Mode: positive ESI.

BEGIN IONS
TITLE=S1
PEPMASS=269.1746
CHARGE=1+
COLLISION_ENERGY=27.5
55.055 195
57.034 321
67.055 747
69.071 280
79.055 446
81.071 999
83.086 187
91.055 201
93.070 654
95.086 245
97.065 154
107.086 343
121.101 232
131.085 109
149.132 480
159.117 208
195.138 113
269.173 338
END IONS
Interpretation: Ion formula C15H25O4+; adduct and structure open.
Peak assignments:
269.173 precursor
195.138 C12H19O2+ (C3H6O2 lost)
159.117 C12H15+
149.132 C11H17+
131.085 C10H11+
121.101 C9H13+
107.086 C8H11+
97.065 C6H9O+
95.086 C7H11+
93.070 C7H9+
91.055 C7H7+
83.086 C6H11+
81.071 C6H9+
79.055 C6H7+
69.071 C5H9+
67.055 C5H7+
57.034 C3H5O+
55.055 C4H7+

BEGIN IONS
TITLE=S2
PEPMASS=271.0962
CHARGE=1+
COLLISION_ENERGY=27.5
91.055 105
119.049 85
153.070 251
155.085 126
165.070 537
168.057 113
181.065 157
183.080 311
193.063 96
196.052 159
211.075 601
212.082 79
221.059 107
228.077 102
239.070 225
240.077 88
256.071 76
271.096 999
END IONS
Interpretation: Likely formula C16H14O4 ([M+H]+, ion C16H15O4+).
Peak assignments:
271.096 precursor
239.070 C15H11O3+ (CH4O lost)
221.059 C15H9O2+ (CH6O2 lost)
211.075 C14H11O2+ (C2H4O2 lost)
196.052 C13H8O2+•
183.080 C13H11O+ (C3H4O3 lost)
181.065 C13H9O+ (C3H6O3 lost)
168.057 C12H8O+•
165.070 C13H9+
155.085 C12H11+
153.070 C12H9+
119.049 C8H7O+
91.055 C7H7+
Chance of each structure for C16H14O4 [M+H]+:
0.09 COc1cc(C=Cc2ccc(O)c(C=O)c2)ccc1O
0.04 COc1cc(C=Cc2ccc(O)cc2)cc(C=O)c1O (in silico)
0.87 none of these

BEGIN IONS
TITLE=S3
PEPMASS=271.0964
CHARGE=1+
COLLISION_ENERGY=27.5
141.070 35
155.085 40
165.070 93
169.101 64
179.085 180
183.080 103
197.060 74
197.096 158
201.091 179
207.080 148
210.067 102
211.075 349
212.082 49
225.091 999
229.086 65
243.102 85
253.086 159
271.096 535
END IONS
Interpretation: Likely formula C16H14O4 ([M+H]+, ion C16H15O4+).
Peak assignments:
271.096 precursor
253.086 C16H13O3+ (H2O lost)
243.102 C15H15O3+ (CO lost)
229.086 C14H13O3+ (C2H2O lost)
225.091 C15H13O2+ (CH2O2 lost)
211.075 C14H11O2+ (C2H4O2 lost)
210.067 C14H10O2+•
207.080 C15H11O+ (CH2O2 + H2O lost)
201.091 C13H13O2+ (C3H2O2 lost)
197.096 C14H13O+ (C2H2O3 lost)
197.060 C13H9O2+ (C3H6O2 lost)
183.080 C13H11O+ (C3H4O3 lost)
179.085 C14H11+ (C2H4O4 lost)
169.101 C13H13+
165.070 C13H9+
155.085 C12H11+

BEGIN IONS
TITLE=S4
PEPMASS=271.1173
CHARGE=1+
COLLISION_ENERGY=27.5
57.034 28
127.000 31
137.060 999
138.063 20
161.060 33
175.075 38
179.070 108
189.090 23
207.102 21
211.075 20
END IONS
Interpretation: Likely formula C13H18O6 ([M+H]+, ion C13H19O6+).
Peak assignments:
179.070 C10H11O3+ (C3H8O3 lost)
137.060 C8H9O2+
Chance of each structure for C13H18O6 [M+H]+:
0.10 COc1cc(CCC(=O)OCC(O)CO)ccc1O (in silico)
0.03 COc1ccc(CCC(=O)OCC(O)CO)cc1O (in silico)
0.03 COc1cc(CCC(=O)OC(CO)CO)ccc1O (in silico)
0.84 none of these

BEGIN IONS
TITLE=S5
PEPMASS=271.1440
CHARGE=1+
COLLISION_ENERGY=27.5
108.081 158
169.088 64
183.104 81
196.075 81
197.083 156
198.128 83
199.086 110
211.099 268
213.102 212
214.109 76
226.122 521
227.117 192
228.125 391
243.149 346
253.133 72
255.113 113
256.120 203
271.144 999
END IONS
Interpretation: Likely formula C16H18N2O2 ([M+H]+, ion C16H19N2O2+).
Peak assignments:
271.144 precursor
256.120 C15H16N2O2+•
255.113 C15H15N2O2+ (CH4 lost)
253.133 C16H17N2O+ (H2O lost)
243.149 C15H19N2O+ (CO lost)
228.125 C14H16N2O+•
227.117 C14H15N2O+ (C2H4O lost)
226.122 C15H16NO+ (CH3NO lost)
213.102 C13H13N2O+ (C3H6O lost)
211.099 C14H13NO+•
199.086 C12H11N2O+ (C4H8O lost)
198.128 C14H16N+ (C2H3NO2 lost)
197.083 C13H11NO+•
196.075 C13H10NO+ (C3H9NO lost)
183.104 C13H13N+•
169.088 C12H11N+•
108.081 C7H10N+

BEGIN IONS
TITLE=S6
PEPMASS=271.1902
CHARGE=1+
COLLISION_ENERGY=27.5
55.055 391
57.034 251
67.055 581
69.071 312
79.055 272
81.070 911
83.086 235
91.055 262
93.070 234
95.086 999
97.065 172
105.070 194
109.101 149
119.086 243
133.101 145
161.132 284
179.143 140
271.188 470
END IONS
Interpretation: Ion formula C15H27O4+; adduct and structure open.
Peak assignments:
271.188 precursor
179.143 C12H19O+ (C3H8O3 lost)
161.132 C12H17+
133.101 C10H13+
119.086 C9H11+
109.101 C8H13+
105.070 C8H9+
97.065 C6H9O+
95.086 C7H11+
93.070 C7H9+
91.055 C7H7+
83.086 C6H11+
81.070 C6H9+
79.055 C6H7+
69.071 C5H9+
67.055 C5H7+
57.034 C3H5O+
55.055 C4H7+

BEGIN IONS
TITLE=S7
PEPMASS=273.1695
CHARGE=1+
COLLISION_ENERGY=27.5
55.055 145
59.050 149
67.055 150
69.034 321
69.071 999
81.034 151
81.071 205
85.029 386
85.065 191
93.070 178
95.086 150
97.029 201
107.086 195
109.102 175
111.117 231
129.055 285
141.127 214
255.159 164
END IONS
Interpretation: Ion formula C14H25O5+; adduct and structure open.
Peak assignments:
255.159 C14H23O4+ (H2O lost)
141.127 C9H17O+
129.055 C6H9O3+
111.117 C8H15+
109.102 C8H13+
107.086 C8H11+
97.029 C5H5O2+
95.086 C7H11+
93.070 C7H9+
85.065 C5H9O+
85.029 C4H5O2+
81.071 C6H9+
81.034 C5H5O+
69.071 C5H9+
69.034 C4H5O+
67.055 C5H7+
59.050 C3H7O+
55.055 C4H7+

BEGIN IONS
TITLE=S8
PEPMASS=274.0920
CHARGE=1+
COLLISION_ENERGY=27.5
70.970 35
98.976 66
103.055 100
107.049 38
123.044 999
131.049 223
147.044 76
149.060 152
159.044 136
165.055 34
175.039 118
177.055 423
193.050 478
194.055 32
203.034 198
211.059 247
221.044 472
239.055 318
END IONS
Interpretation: Likely formula C11H12O7 ([M+NH4]+, ion C11H16NO7+).
Peak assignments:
239.055 C11H11O6+ (H2O + NH3 lost)
221.044 C11H9O5+ (2 H2O + NH3 lost)
211.059 C10H11O5+ (CH5NO2 lost)
203.034 C11H7O4+ (H9NO3 lost)
193.050 C10H9O4+ (CH7NO3 lost)
177.055 C10H9O3+ (CH7NO4 lost)
175.039 C10H7O3+ (CH9NO4 lost)
159.044 C10H7O2+
149.060 C9H9O2+
147.044 C9H7O2+
131.049 C9H7O+
123.044 C7H7O2+
103.055 C8H7+
Chance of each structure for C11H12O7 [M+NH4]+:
0.23 2-[(3,4-dihydroxyphenyl)methyl]-2-hydroxybutanedioic acid, O=C(O)CC(O)(Cc1ccc(O)c(O)c1)C(=O)O
0.77 none of these

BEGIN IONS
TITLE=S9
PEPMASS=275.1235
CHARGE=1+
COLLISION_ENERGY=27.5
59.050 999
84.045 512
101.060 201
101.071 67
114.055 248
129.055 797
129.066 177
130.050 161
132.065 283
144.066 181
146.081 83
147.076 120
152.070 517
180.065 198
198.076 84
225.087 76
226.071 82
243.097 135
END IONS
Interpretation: Likely formula C11H18N2O6 ([M+H]+, ion C11H19N2O6+). Likely class: Carboxylic acids and derivatives.
Peak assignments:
243.097 C10H15N2O5+ (CH4O lost)
226.071 C10H12NO5+ (CH7NO lost)
225.087 C10H13N2O4+ (CH6O2 lost)
198.076 C9H12NO4+ (C2H7NO2 lost)
180.065 C9H10NO3+ (C2H9NO3 lost)
152.070 C8H10NO2+
147.076 C5H11N2O3+
146.081 C6H12NO3+
144.066 C6H10NO3+
132.065 C5H10NO3+
130.050 C5H8NO3+
129.066 C5H9N2O2+
129.055 C6H9O3+
114.055 C5H8NO2+
101.071 C4H9N2O+
101.060 C5H9O2+
84.045 C4H6NO+
59.050 C3H7O+

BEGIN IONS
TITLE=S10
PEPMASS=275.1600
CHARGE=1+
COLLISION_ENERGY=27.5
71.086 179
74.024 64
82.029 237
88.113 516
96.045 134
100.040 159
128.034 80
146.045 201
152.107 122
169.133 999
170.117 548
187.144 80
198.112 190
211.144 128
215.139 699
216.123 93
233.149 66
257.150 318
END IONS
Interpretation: Likely formula C12H22N2O5 ([M+H]+, ion C12H23N2O5+). Likely class: Carboxylic acids and derivatives.
Peak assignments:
257.150 C12H21N2O4+ (H2O lost)
233.149 C10H21N2O4+ (C2H2O lost)
216.123 C10H18NO4+ (C2H5NO lost)
215.139 C10H19N2O3+ (C2H4O2 lost)
211.144 C11H19N2O2+ (CH2O2 + H2O lost)
198.112 C10H16NO3+ (C2H7NO2 lost)
187.144 C9H19N2O2+ (C3H4O3 lost)
170.117 C9H16NO2+
169.133 C9H17N2O+
152.107 C9H14NO+
146.045 C5H8NO4+
128.034 C5H6NO3+
100.040 C4H6NO2+
96.045 C5H6NO+
88.113 C5H14N+
82.029 C4H4NO+
74.024 C2H4NO2+
71.086 C5H11+
Chance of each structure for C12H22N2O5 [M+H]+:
0.11 CCC(C)CNC(=O)C(O)CC(NC(C)=O)C(=O)O (in silico)
0.89 none of these

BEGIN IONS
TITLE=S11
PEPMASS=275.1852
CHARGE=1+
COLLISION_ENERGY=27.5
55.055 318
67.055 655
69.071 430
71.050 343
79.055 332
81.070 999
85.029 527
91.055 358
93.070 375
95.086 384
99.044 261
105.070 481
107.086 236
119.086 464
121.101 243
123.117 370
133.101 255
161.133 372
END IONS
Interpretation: Likely formula C14H26O5 ([M+H]+, ion C14H27O5+).
Peak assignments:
161.133 C12H17+
133.101 C10H13+
123.117 C9H15+
121.101 C9H13+
119.086 C9H11+
107.086 C8H11+
105.070 C8H9+
99.044 C5H7O2+
95.086 C7H11+
93.070 C7H9+
91.055 C7H7+
85.029 C4H5O2+
81.070 C6H9+
79.055 C6H7+
71.050 C4H7O+
69.071 C5H9+
67.055 C5H7+
55.055 C4H7+

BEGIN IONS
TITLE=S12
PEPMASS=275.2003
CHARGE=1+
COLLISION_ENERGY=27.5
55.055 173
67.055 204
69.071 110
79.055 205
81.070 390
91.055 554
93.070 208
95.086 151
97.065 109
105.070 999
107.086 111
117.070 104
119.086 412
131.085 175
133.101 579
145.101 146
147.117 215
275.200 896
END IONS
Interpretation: Ion formula C18H27O2+; adduct and structure open. Likely class: Fatty Acyls.
Peak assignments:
275.200 precursor
147.117 C11H15+
145.101 C11H13+
133.101 C10H13+
131.085 C10H11+
119.086 C9H11+
117.070 C9H9+
107.086 C8H11+
105.070 C8H9+
97.065 C6H9O+
95.086 C7H11+
93.070 C7H9+
91.055 C7H7+
81.070 C6H9+
79.055 C6H7+
69.071 C5H9+
67.055 C5H7+
55.055 C4H7+

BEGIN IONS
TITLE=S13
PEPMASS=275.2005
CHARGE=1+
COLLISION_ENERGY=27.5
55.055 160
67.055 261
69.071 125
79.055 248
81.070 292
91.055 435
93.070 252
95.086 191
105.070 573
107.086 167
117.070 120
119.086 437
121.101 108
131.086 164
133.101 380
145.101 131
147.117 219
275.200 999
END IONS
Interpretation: Ion formula C18H27O2+; adduct and structure open. Likely class: Fatty Acyls.
Peak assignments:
275.200 precursor
147.117 C11H15+
145.101 C11H13+
133.101 C10H13+
131.086 C10H11+
121.101 C9H13+
119.086 C9H11+
117.070 C9H9+
107.086 C8H11+
105.070 C8H9+
95.086 C7H11+
93.070 C7H9+
91.055 C7H7+
81.070 C6H9+
79.055 C6H7+
69.071 C5H9+
67.055 C5H7+
55.055 C4H7+

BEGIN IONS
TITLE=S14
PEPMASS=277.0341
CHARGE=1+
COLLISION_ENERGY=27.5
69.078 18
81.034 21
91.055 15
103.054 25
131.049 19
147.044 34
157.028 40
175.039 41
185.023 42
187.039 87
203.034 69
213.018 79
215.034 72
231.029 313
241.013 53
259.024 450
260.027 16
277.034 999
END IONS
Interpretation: Likely formula C13H8O7 ([M+H]+, ion C13H9O7+).
Peak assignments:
277.034 precursor
259.024 C13H7O6+ (H2O lost)
231.029 C12H7O5+ (CH2O2 lost)
215.034 C12H7O4+ (CH2O3 lost)
203.034 C11H7O4+ (C2H2O3 lost)
187.039 C11H7O3+ (C2H2O4 lost)
175.039 C10H7O3+
147.044 C9H7O2+
131.049 C9H7O+
81.034 C5H5O+
Chance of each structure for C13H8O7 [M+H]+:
0.09 urolithin M5, O=c1oc2c(O)c(O)ccc2c2c(O)c(O)c(O)cc12
0.04 O=C(O)c1cc(O)c2c3c(c(O)cc(O)c13)COC2=O (in silico)
0.87 none of these

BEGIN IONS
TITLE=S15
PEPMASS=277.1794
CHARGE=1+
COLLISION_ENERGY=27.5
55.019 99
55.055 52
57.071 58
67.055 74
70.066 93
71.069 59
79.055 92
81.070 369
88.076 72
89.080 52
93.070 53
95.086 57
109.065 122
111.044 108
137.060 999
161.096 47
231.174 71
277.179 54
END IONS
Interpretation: Ion formula C17H25O3+; adduct and structure open.
Peak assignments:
277.179 precursor
231.174 C16H23O+ (CH2O2 lost)
161.096 C11H13O+
137.060 C8H9O2+
111.044 C6H7O2+
109.065 C7H9O+
95.086 C7H11+
93.070 C7H9+
81.070 C6H9+
79.055 C6H7+
67.055 C5H7+
57.071 C4H9+
55.055 C4H7+
55.019 C3H3O+

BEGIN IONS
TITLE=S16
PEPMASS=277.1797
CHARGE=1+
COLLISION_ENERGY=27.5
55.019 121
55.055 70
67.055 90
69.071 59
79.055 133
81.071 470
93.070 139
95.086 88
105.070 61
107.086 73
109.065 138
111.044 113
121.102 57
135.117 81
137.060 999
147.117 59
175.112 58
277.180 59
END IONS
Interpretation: Ion formula C17H25O3+; adduct and structure open.
Peak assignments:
277.180 precursor
175.112 C12H15O+
147.117 C11H15+
137.060 C8H9O2+
135.117 C10H15+
121.102 C9H13+
111.044 C6H7O2+
109.065 C7H9O+
107.086 C8H11+
105.070 C8H9+
95.086 C7H11+
93.070 C7H9+
81.071 C6H9+
79.055 C6H7+
69.071 C5H9+
67.055 C5H7+
55.055 C4H7+
55.019 C3H3O+

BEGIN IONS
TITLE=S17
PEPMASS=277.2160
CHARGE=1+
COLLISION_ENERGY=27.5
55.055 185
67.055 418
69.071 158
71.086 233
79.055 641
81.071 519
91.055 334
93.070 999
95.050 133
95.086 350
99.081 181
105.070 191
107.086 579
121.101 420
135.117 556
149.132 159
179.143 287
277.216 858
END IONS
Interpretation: Ion formula C18H29O2+; adduct and structure open.
Peak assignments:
277.216 precursor
179.143 C12H19O+ (C6H10O lost)
149.132 C11H17+
135.117 C10H15+
121.101 C9H13+
107.086 C8H11+
105.070 C8H9+
99.081 C6H11O+
95.086 C7H11+
95.050 C6H7O+
93.070 C7H9+
91.055 C7H7+
81.071 C6H9+
79.055 C6H7+
71.086 C5H11+
69.071 C5H9+
67.055 C5H7+
55.055 C4H7+

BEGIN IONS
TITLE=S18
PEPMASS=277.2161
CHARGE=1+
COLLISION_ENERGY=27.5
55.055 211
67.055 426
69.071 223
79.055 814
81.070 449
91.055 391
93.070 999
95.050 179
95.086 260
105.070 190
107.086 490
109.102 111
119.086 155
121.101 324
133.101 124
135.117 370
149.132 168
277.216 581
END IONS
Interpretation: Ion formula C18H29O2+; adduct and structure open.
Peak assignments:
277.216 precursor
149.132 C11H17+
135.117 C10H15+
133.101 C10H13+
121.101 C9H13+
119.086 C9H11+
109.102 C8H13+
107.086 C8H11+
105.070 C8H9+
95.086 C7H11+
95.050 C6H7O+
93.070 C7H9+
91.055 C7H7+
81.070 C6H9+
79.055 C6H7+
69.071 C5H9+
67.055 C5H7+
55.055 C4H7+

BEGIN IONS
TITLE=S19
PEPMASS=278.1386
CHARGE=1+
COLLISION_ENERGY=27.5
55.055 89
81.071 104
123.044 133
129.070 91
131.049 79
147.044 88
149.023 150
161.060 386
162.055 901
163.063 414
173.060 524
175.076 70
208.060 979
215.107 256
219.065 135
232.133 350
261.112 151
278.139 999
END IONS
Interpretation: Ion formula C15H20NO4+; adduct and structure open.
Peak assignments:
278.139 precursor
261.112 C15H17O4+ (NH3 lost)
232.133 C14H18NO2+ (CH2O2 lost)
219.065 C12H11O4+ (C3H9N lost)
215.107 C14H15O2+ (CH5NO2 lost)
208.060 C10H10NO4+ (C5H10 lost)
175.076 C11H11O2+
173.060 C11H9O2+
163.063 C9H9NO2+•
162.055 C9H8NO2+
161.060 C10H9O2+
149.023 C8H5O3+
147.044 C9H7O2+
131.049 C9H7O+
129.070 C10H9+
123.044 C7H7O2+
81.071 C6H9+
55.055 C4H7+

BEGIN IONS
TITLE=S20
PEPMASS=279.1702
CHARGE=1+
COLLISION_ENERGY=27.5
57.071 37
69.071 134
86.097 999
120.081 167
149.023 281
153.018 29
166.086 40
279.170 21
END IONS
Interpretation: Likely formula C15H22N2O3 ([M+H]+, ion C15H23N2O3+). Likely class: Carboxylic acids and derivatives.
Peak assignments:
279.170 precursor
166.086 C9H12NO2+
149.023 C8H5O3+
120.081 C8H10N+
86.097 C5H12N+
69.071 C5H9+
Chance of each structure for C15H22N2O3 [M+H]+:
0.17 H-Ile-Phe, CCC(C)C(N)C(=O)NC(Cc1ccccc1)C(=O)O
0.06 H-Leu-Phe-OH, CC(C)CC(N)C(=O)NC(Cc1ccccc1)C(=O)O
0.77 none of these

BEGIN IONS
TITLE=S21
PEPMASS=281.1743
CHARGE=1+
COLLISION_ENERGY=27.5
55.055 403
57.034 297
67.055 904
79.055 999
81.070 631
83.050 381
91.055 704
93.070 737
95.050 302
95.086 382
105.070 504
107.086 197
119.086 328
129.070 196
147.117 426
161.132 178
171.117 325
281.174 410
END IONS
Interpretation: Ion formula C16H25O4+; adduct and structure open.
Peak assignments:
281.174 precursor
171.117 C13H15+
161.132 C12H17+
147.117 C11H15+
129.070 C10H9+
119.086 C9H11+
107.086 C8H11+
105.070 C8H9+
95.086 C7H11+
95.050 C6H7O+
93.070 C7H9+
91.055 C7H7+
83.050 C5H7O+
81.070 C6H9+
79.055 C6H7+
67.055 C5H7+
57.034 C3H5O+
55.055 C4H7+

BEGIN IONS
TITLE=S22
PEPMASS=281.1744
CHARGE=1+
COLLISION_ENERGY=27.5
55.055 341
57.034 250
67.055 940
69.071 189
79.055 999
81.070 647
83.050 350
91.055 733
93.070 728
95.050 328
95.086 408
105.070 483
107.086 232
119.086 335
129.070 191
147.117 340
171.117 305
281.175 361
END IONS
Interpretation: Ion formula C16H25O4+; adduct and structure open.
Peak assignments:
281.175 precursor
171.117 C13H15+
147.117 C11H15+
129.070 C10H9+
119.086 C9H11+
107.086 C8H11+
105.070 C8H9+
95.086 C7H11+
95.050 C6H7O+
93.070 C7H9+
91.055 C7H7+
83.050 C5H7O+
81.070 C6H9+
79.055 C6H7+
69.071 C5H9+
67.055 C5H7+
57.034 C3H5O+
55.055 C4H7+

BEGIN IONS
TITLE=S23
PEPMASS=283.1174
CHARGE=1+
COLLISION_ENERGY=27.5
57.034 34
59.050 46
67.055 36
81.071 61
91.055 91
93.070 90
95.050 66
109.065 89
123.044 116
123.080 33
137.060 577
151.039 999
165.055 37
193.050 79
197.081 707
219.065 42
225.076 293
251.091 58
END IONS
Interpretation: Ion formula C14H19O6+; adduct and structure open.
Peak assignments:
251.091 C13H15O5+ (CH4O lost)
225.076 C11H13O5+ (C3H6O lost)
219.065 C12H11O4+ (C2H8O2 lost)
197.081 C10H13O4+ (C4H6O2 lost)
193.050 C10H9O4+ (C4H10O2 lost)
151.039 C8H7O3+
137.060 C8H9O2+
123.044 C7H7O2+
109.065 C7H9O+
95.050 C6H7O+
93.070 C7H9+
91.055 C7H7+
81.071 C6H9+
59.050 C3H7O+

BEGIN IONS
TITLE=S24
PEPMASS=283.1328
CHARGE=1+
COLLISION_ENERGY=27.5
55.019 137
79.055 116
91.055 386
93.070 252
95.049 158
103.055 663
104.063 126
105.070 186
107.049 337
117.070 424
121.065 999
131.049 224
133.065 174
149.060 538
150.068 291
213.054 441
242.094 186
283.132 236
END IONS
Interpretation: Ion formula C18H19O3+; adduct and structure open. Likely class: Benzene and substituted derivatives.
Peak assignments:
283.132 precursor
242.094 C15H14O3+•
213.054 C13H9O3+ (C5H10 lost)
150.068 C9H10O2+•
149.060 C9H9O2+
133.065 C9H9O+
131.049 C9H7O+
121.065 C8H9O+
117.070 C9H9+
107.049 C7H7O+
105.070 C8H9+
104.063 C8H8+•
103.055 C8H7+
95.049 C6H7O+
93.070 C7H9+
91.055 C7H7+
79.055 C6H7+
55.019 C3H3O+

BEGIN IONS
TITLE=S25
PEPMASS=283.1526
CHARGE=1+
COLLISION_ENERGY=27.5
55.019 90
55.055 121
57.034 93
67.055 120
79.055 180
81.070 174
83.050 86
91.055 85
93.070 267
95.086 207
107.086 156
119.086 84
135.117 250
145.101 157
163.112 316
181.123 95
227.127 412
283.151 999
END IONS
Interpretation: Formula only (level 4): C15H22O5, [M+H]+.
Peak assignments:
283.151 precursor
227.127 C12H19O4+ (C3H4O lost)
181.123 C11H17O2+
163.112 C11H15O+
145.101 C11H13+
135.117 C10H15+
119.086 C9H11+
107.086 C8H11+
95.086 C7H11+
93.070 C7H9+
91.055 C7H7+
83.050 C5H7O+
81.070 C6H9+
79.055 C6H7+
67.055 C5H7+
57.034 C3H5O+
55.055 C4H7+
55.019 C3H3O+

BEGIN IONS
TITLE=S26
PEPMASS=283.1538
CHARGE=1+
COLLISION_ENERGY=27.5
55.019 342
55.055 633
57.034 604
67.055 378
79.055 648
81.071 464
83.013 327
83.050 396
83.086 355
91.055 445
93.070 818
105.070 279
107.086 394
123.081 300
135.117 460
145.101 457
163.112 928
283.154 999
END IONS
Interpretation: Likely formula C15H22O5 ([M+H]+, ion C15H23O5+).
Peak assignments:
283.154 precursor
163.112 C11H15O+
145.101 C11H13+
135.117 C10H15+
123.081 C8H11O+
107.086 C8H11+
105.070 C8H9+
93.070 C7H9+
91.055 C7H7+
83.086 C6H11+
83.050 C5H7O+
83.013 C4H3O2+
81.071 C6H9+
79.055 C6H7+
67.055 C5H7+
57.034 C3H5O+
55.055 C4H7+
55.019 C3H3O+

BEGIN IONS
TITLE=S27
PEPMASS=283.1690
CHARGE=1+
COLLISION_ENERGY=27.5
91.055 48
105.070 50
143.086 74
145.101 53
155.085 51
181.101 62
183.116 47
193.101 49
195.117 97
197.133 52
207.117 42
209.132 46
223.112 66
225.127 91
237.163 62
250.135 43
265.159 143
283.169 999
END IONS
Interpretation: Ion formula C19H23O2+; adduct and structure open.
Peak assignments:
283.169 precursor
265.159 C19H21O+ (H2O lost)
250.135 C18H18O+•
237.163 C18H21+ (CH2O2 lost)
225.127 C16H17O+ (C3H6O lost)
223.112 C16H15O+ (C3H8O lost)
209.132 C16H17+ (C3H6O2 lost)
207.117 C16H15+ (C3H8O2 lost)
197.133 C15H17+ (C4H6O2 lost)
195.117 C15H15+ (C4H8O2 lost)
193.101 C15H13+ (C4H10O2 lost)
183.116 C14H15+
181.101 C14H13+
155.085 C12H11+
145.101 C11H13+
143.086 C11H11+
105.070 C8H9+
91.055 C7H7+

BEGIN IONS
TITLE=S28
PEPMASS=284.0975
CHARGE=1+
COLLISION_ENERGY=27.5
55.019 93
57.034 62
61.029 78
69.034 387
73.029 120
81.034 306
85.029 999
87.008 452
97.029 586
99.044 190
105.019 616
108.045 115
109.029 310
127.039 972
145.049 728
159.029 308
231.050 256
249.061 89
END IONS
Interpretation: Likely formula C9H14O9 ([M+NH4]+, ion C9H18NO9+).
Peak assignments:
249.061 C9H13O8+ (H2O + NH3 lost)
231.050 C9H11O7+ (2 H2O + NH3 lost)
159.029 C6H7O5+
145.049 C6H9O4+
127.039 C6H7O3+
109.029 C6H5O2+
105.019 C3H5O4+
99.044 C5H7O2+
97.029 C5H5O2+
87.008 C3H3O3+
85.029 C4H5O2+
81.034 C5H5O+
73.029 C3H5O2+
69.034 C4H5O+
61.029 C2H5O2+
57.034 C3H5O+
55.019 C3H3O+
Chance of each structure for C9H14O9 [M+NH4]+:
0.38 O=C(O)CC(=O)OCC1OC(O)C(O)C(O)C1O
0.62 none of these

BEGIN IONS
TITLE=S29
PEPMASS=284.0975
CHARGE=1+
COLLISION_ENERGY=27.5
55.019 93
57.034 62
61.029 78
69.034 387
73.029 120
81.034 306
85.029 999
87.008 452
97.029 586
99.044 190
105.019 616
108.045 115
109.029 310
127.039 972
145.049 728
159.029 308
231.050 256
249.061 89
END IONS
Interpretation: Likely formula C9H14O9 ([M+NH4]+, ion C9H18NO9+).
Peak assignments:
249.061 C9H13O8+ (H2O + NH3 lost)
231.050 C9H11O7+ (2 H2O + NH3 lost)
159.029 C6H7O5+
145.049 C6H9O4+
127.039 C6H7O3+
109.029 C6H5O2+
105.019 C3H5O4+
99.044 C5H7O2+
97.029 C5H5O2+
87.008 C3H3O3+
85.029 C4H5O2+
81.034 C5H5O+
73.029 C3H5O2+
69.034 C4H5O+
61.029 C2H5O2+
57.034 C3H5O+
55.019 C3H3O+
Chance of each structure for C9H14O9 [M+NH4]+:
0.38 O=C(O)CC(=O)OCC1OC(O)C(O)C(O)C1O
0.62 none of these

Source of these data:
Species named by the depositors: Stachyurus yunnanensis
MS platform: Q Exactive
Project: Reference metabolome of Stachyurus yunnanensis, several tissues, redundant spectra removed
